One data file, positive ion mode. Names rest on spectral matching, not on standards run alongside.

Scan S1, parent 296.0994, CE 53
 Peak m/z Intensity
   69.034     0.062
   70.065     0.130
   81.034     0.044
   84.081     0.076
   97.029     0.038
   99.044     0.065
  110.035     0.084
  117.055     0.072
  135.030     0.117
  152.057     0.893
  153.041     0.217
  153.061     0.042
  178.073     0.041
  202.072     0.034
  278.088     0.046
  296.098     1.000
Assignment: The ion is C11H14N5O5+. (p = 1.00). Retention time: 732 s.
Peak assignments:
  69.034 = C4H5O+
  70.065 = C4H8N+
  81.034 = C5H5O+
  84.081 = C5H10N+
  97.029 = C5H5O2+
  99.044 = C5H7O2+
  110.035 = C4H4N3O+
  117.055 = C5H9O3+
  135.030 = C5H3N4O+
  152.057 = C5H6N5O+
  153.041 = C5H5N4O2+
  178.073 = C7H8N5O+
  296.098 = C11H14N5O5+ (precursor)

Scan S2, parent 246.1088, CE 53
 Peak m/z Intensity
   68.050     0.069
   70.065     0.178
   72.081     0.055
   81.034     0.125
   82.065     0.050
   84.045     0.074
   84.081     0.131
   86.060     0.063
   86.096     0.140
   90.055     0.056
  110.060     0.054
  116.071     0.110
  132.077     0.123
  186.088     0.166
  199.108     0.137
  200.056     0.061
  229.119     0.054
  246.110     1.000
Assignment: Ion formula probably C9H16N3O5+. (p = 0.86). Retention time: 732 s.
Peak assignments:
  68.050 = C4H6N+
  70.065 = C4H8N+
  72.081 = C4H10N+
  81.034 = C5H5O+
  82.065 = C5H8N+
  84.045 = C4H6NO+
  84.081 = C5H10N+
  86.060 = C4H8NO+
  86.096 = C5H12N+
  90.055 = C3H8NO2+
  110.060 = C6H8NO+
  116.071 = C5H10NO2+
  132.077 = C4H10N3O2+
  186.088 = C7H12N3O3+
  200.056 = C8H10NO5+
  246.110 = C9H16N3O5+ (precursor)

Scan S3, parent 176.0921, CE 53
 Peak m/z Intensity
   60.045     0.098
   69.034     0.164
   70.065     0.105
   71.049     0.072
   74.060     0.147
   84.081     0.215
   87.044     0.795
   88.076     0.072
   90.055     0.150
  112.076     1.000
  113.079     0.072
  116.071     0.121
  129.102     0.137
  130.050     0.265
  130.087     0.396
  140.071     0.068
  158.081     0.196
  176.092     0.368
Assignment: [M+H]+ of C7H13NO4; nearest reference CC(NCCCC(=O)O)C(=O)O, or a close isomer. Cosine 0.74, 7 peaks. Retention time: 734 s.
Peak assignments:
  69.034 = C4H5O+
  84.081 = C5H10N+
  87.044 = C4H7O2+
  90.055 = C3H8NO2+
  112.076 = C6H10NO+
  130.087 = C6H12NO2+
  140.071 = C7H10NO2+
  158.081 = C7H12NO3+
  176.092 = C7H14NO4+ (precursor)

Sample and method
Species named by the depositors: Mus musculus
MS platform: Thermo Q Exactive Orbitrap
Run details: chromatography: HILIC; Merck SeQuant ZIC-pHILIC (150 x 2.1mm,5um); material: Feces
Study: Human to mouse microbiota transfer model demonstrates disease-modifying effects of the short-chain fatty acid biotherapy modified microbiota
